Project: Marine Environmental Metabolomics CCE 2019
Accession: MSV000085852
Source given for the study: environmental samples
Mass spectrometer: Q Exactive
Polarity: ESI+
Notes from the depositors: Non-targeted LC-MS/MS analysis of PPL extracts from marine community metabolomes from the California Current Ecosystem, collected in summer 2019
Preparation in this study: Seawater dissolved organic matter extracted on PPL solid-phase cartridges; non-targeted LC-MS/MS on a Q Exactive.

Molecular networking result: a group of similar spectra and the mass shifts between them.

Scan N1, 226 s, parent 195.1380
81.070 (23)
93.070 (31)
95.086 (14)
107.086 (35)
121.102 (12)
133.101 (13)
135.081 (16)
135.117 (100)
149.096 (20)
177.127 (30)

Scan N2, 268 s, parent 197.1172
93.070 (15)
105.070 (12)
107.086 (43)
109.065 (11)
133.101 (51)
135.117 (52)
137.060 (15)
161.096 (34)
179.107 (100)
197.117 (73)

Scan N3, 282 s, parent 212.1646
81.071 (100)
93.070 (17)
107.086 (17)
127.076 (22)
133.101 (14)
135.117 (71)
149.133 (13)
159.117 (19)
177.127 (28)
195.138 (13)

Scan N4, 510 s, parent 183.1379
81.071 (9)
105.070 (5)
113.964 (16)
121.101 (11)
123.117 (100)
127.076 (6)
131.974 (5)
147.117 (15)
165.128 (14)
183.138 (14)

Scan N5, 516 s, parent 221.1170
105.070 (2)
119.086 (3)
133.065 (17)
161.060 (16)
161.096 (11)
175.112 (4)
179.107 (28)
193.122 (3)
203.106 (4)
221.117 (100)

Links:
N2 = N1 +O -CH2 (1.979)
N5 = N2 +C2 (24.000)
N3 = N1 +H3N (17.027)
N1 = N4 +C (12.000)

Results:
N2: [M+H]+, C11H16O3, CC1(C)CC(O)CC2(C)OC(=O)C=C12, Loliolide [level 2]. (Organoheterocyclic compounds / Benzofurans)
N1: Ion formula C12H19O2+; adduct and structure open. Confidence 1.00.
N5: Ion formula C13H17O3+; adduct and structure open.
N3: Ion formula C12H22NO2+; adduct and structure open.
N4: C11H19O2+; most likely C11H18O2 as [M+H]+. No structure assigned.
